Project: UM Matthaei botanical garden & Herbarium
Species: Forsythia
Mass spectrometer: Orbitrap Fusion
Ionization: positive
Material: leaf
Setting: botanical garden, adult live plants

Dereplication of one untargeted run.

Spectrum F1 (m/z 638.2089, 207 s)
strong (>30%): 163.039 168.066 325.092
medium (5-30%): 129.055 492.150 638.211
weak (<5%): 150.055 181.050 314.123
Composition C29H36NO15+; not identified further. Estimated probability 0.99.
Assigned peaks: 129.055 C6H9O3+; 150.055 C8H8NO2+; 163.039 C9H7O3+; 168.066 C8H10NO3+; 325.092 C15H17O8+; 638.211 precursor

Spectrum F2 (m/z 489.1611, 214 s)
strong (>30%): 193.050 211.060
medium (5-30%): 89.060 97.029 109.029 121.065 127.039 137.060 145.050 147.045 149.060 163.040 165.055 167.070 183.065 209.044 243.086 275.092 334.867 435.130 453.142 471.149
Composition C21H29O13+; not identified further. Estimated probability 0.97.
Assigned peaks: 89.060 C4H9O2+; 97.029 C5H5O2+; 109.029 C6H5O2+; 121.065 C8H9O+; 127.039 C6H7O3+; 137.060 C8H9O2+; 145.050 C6H9O4+; 147.045 C9H7O2+; 149.060 C9H9O2+; 163.040 C9H7O3+; 165.055 C9H9O3+; 167.070 C9H11O3+; 183.065 C9H11O4+; 193.050 C10H9O4+; 209.044 C10H9O5+; 211.060 C10H11O5+; 275.092 C15H15O5+; 435.130 C21H23O10+ (loss of 3 H2O); 453.142 C21H25O11+ (loss of 2 H2O); 471.149 C21H27O12+ (loss of H2O)

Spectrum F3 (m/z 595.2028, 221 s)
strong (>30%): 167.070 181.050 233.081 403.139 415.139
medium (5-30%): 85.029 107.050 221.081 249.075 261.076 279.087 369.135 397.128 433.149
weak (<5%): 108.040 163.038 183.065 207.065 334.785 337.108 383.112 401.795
Composition C28H35O14+; not identified further. Estimated probability 1.00.
Assigned peaks: 85.029 C4H5O2+; 107.050 C7H7O+; 167.070 C9H11O3+; 181.050 C9H9O4+; 183.065 C9H11O4+; 207.065 C11H11O4+; 221.081 C12H13O4+; 233.081 C13H13O4+; 261.076 C14H13O5+; 279.087 C14H15O6+; 369.135 C21H21O6+; 397.128 C22H21O7+; 403.139 C21H23O8+; 415.139 C22H23O8+

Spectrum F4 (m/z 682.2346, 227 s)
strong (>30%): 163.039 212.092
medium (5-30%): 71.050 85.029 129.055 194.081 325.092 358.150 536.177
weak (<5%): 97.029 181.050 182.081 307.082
Composition C31H40NO16+; not identified further. Estimated probability 0.95.
Assigned peaks: 71.050 C4H7O+; 85.029 C4H5O2+; 129.055 C6H9O3+; 163.039 C9H7O3+; 181.050 C9H9O4+; 194.081 C10H12NO3+; 212.092 C10H14NO4+; 325.092 C15H17O8+; 358.150 C16H24NO8+; 536.177 C25H30NO12+

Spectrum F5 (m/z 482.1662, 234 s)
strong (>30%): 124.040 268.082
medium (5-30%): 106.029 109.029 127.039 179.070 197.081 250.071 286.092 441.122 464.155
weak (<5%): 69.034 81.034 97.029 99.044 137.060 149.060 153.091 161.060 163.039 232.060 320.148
Composition C22H28NO11+; not identified further. Estimated probability 0.99.
Assigned peaks: 106.029 C6H4NO+; 109.029 C6H5O2+; 124.040 C6H6NO2+; 127.039 C6H7O3+; 163.039 C9H7O3+; 179.070 C10H11O3+; 197.081 C10H13O4+; 250.071 C12H12NO5+; 268.082 C12H14NO6+; 286.092 C12H16NO7+; 464.155 C22H26NO10+ (loss of H2O)

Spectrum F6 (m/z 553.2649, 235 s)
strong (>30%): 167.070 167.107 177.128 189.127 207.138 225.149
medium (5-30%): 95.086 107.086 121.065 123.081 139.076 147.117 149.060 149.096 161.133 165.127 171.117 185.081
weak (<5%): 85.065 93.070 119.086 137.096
Composition C28H41O11+; not identified further. Estimated probability 0.95.
Assigned peaks: 85.065 C5H9O+; 93.070 C7H9+; 95.086 C7H11+; 107.086 C8H11+; 119.086 C9H11+; 121.065 C8H9O+; 123.081 C8H11O+; 137.096 C9H13O+; 139.076 C8H11O2+; 147.117 C11H15+; 149.060 C9H9O2+; 149.096 C10H13O+; 161.133 C12H17+; 165.127 C11H17O+; 167.070 C9H11O3+; 167.107 C10H15O2+; 171.117 C13H15+; 177.128 C12H17O+; 185.081 C9H13O4+; 189.127 C13H17O+; 207.138 C13H19O2+; 225.149 C13H21O3+

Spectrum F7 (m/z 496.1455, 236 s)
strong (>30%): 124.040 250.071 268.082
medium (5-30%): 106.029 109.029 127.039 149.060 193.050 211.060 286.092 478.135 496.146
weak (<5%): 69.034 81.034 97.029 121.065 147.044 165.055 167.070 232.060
Composition C22H26NO12+; not identified further. Class: Prenol lipids. Estimated probability 1.00.
Assigned peaks: 81.034 C5H5O+; 106.029 C6H4NO+; 109.029 C6H5O2+; 124.040 C6H6NO2+; 127.039 C6H7O3+; 149.060 C9H9O2+; 165.055 C9H9O3+; 193.050 C10H9O4+; 211.060 C10H11O5+; 250.071 C12H12NO5+; 268.082 C12H14NO6+; 286.092 C12H16NO7+; 478.135 C22H24NO11+ (loss of H2O); 496.146 precursor

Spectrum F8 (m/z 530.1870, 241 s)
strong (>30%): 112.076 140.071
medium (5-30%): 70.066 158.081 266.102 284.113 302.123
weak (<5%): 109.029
Composition C23H32NO13+; not identified further. Estimated probability 0.98.
Assigned peaks: 70.066 C4H8N+; 109.029 C6H5O2+; 112.076 C6H10NO+; 140.071 C7H10NO2+; 158.081 C7H12NO3+; 266.102 C13H16NO5+; 284.113 C13H18NO6+; 302.123 C13H20NO7+

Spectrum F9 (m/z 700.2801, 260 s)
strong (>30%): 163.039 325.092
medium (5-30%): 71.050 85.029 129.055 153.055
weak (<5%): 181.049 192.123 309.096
C32H46NO16+; most likely C32H42O16 as [M+NH4]+. No structure assigned. Estimated probability 0.99.
Assigned peaks: 71.050 C4H7O+; 85.029 C4H5O2+; 129.055 C6H9O3+; 153.055 C8H9O3+; 163.039 C9H7O3+; 325.092 C15H17O8+

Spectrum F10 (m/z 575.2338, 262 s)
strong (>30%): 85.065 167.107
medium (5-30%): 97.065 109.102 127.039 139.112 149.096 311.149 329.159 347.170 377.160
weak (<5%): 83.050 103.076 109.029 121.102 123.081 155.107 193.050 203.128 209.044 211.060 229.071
C26H39O14+; most likely C26H38O14 as [M+H]+. No structure assigned. Estimated probability 0.96.
Assigned peaks: 85.065 C5H9O+; 97.065 C6H9O+; 109.102 C8H13+; 127.039 C6H7O3+; 139.112 C9H15O+; 149.096 C10H13O+; 167.107 C10H15O2+; 211.060 C10H11O5+; 311.149 C16H23O6+; 347.170 C16H27O8+; 377.160 C20H25O7+

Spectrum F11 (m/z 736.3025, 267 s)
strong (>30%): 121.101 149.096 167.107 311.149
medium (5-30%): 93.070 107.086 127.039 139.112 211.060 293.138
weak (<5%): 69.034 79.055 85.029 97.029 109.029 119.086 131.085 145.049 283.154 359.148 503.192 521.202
C32H50NO18+; most likely C32H46O18 as [M+NH4]+. No structure assigned. Estimated probability 0.99.
Assigned peaks: 93.070 C7H9+; 107.086 C8H11+; 121.101 C9H13+; 127.039 C6H7O3+; 139.112 C9H15O+; 145.049 C6H9O4+; 149.096 C10H13O+; 167.107 C10H15O2+; 211.060 C10H11O5+; 293.138 C16H21O5+; 311.149 C16H23O6+

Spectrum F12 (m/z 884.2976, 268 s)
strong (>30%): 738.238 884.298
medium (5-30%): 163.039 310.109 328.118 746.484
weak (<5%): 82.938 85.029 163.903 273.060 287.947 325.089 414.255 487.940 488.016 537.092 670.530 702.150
Unassigned.

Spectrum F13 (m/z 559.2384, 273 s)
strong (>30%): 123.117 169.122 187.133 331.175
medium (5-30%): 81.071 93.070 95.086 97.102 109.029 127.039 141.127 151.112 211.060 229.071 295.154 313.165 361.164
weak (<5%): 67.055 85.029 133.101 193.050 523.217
C26H39O13+; most likely C26H38O13 as [M+H]+. No structure assigned. Estimated probability 0.97.
Assigned peaks: 67.055 C5H7+; 81.071 C6H9+; 85.029 C4H5O2+; 93.070 C7H9+; 95.086 C7H11+; 97.102 C7H13+; 109.029 C6H5O2+; 123.117 C9H15+; 127.039 C6H7O3+; 141.127 C9H17O+; 151.112 C10H15O+; 169.122 C10H17O2+; 187.133 C10H19O3+; 193.050 C10H9O4+; 211.060 C10H11O5+; 229.071 C10H13O6+; 295.154 C16H23O5+; 313.165 C16H25O6+; 331.175 C16H27O7+; 361.164 C20H25O6+

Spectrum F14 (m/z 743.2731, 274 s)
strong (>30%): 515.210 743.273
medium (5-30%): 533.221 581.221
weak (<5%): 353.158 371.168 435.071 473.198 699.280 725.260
C32H48NaO18+; most likely C32H48O18 as [M+Na]+. No structure assigned. Estimated probability 0.98.
Assigned peaks: 371.168 C16H28NaO8+; 515.210 C22H36NaO12+; 533.221 C22H38NaO13+; 581.221 C26H38NaO13+; 743.273 precursor

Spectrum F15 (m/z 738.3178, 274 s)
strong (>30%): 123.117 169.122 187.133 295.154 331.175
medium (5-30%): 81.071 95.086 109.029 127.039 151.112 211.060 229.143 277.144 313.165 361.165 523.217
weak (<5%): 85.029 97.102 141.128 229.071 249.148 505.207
C32H52NO18+; most likely C32H48O18 as [M+NH4]+. No structure assigned. Estimated probability 0.99.
Assigned peaks: 81.071 C6H9+; 95.086 C7H11+; 109.029 C6H5O2+; 123.117 C9H15+; 127.039 C6H7O3+; 151.112 C10H15O+; 169.122 C10H17O2+; 187.133 C10H19O3+; 211.060 C10H11O5+; 229.143 C12H21O4+; 277.144 C16H21O4+; 295.154 C16H23O5+; 313.165 C16H25O6+; 331.175 C16H27O7+; 361.165 C20H25O6+

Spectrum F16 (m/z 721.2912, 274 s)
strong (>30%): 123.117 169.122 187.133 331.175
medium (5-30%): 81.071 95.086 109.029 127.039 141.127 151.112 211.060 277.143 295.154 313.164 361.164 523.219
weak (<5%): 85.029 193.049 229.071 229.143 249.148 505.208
C32H49O18+; most likely C32H48O18 as [M+H]+. No structure assigned. Estimated probability 0.94.
Assigned peaks: 81.071 C6H9+; 85.029 C4H5O2+; 95.086 C7H11+; 109.029 C6H5O2+; 123.117 C9H15+; 127.039 C6H7O3+; 141.127 C9H17O+; 151.112 C10H15O+; 169.122 C10H17O2+; 187.133 C10H19O3+; 211.060 C10H11O5+; 229.143 C12H21O4+; 277.143 C16H21O4+; 295.154 C16H23O5+; 313.164 C16H25O6+; 331.175 C16H27O7+; 361.164 C20H25O6+; 523.219 C26H35O11+

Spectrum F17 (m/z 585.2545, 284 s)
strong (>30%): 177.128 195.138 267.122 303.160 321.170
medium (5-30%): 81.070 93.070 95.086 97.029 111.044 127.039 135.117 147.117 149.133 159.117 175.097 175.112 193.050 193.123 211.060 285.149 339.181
Composition C28H41O13+; not identified further. Estimated probability 0.96.
Assigned peaks: 81.070 C6H9+; 93.070 C7H9+; 95.086 C7H11+; 97.029 C5H5O2+; 111.044 C6H7O2+; 127.039 C6H7O3+; 135.117 C10H15+; 147.117 C11H15+; 149.133 C11H17+; 159.117 C12H15+; 175.097 C8H15O4+; 175.112 C12H15O+; 177.128 C12H17O+; 193.050 C10H9O4+; 193.123 C12H17O2+; 195.138 C12H19O2+; 211.060 C10H11O5+; 285.149 C18H21O3+; 303.160 C18H23O4+; 321.170 C18H25O5+; 339.181 C18H27O6+

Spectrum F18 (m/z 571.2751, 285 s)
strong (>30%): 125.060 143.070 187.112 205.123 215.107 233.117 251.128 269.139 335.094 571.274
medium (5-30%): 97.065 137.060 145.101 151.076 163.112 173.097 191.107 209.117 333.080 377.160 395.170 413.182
Composition C28H43O12+; not identified further. Estimated probability 0.97.
Assigned peaks: 97.065 C6H9O+; 125.060 C7H9O2+; 137.060 C8H9O2+; 143.070 C7H11O3+; 145.101 C11H13+; 151.076 C9H11O2+; 163.112 C11H15O+; 173.097 C12H13O+; 187.112 C13H15O+; 191.107 C12H15O2+; 205.123 C13H17O2+; 215.107 C14H15O2+; 233.117 C14H17O3+; 251.128 C14H19O4+; 269.139 C14H21O5+; 377.160 C20H25O7+; 395.170 C20H27O8+; 413.182 C20H29O9+; 571.274 precursor

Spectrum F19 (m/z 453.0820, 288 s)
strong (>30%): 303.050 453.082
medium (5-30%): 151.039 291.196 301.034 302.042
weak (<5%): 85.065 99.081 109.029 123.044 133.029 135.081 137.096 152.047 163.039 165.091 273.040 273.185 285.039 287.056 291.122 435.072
Composition C23H17O10+; not identified further. Class: Flavonoids. Estimated probability 0.97.
Assigned peaks: 123.044 C7H7O2+; 133.029 C8H5O2+; 151.039 C8H7O3+; 285.039 C15H9O6+; 301.034 C15H9O7+; 302.042 C15H10O7+•; 303.050 C15H11O7+; 435.072 C23H15O9+ (loss of H2O); 453.082 precursor

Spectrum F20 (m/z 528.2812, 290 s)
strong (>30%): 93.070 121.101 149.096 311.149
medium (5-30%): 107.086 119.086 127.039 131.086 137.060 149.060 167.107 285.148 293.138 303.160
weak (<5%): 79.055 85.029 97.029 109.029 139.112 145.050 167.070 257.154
C26H42NO10+; most likely C26H38O10 as [M+NH4]+. No structure assigned. Estimated probability 0.99.
Assigned peaks: 79.055 C6H7+; 93.070 C7H9+; 97.029 C5H5O2+; 107.086 C8H11+; 109.029 C6H5O2+; 119.086 C9H11+; 121.101 C9H13+; 127.039 C6H7O3+; 131.086 C10H11+; 137.060 C8H9O2+; 139.112 C9H15O+; 149.060 C9H9O2+; 149.096 C10H13O+; 167.107 C10H15O2+; 257.154 C17H21O2+; 285.148 C18H21O3+; 293.138 C16H21O5+; 303.160 C18H23O4+; 311.149 C16H23O6+
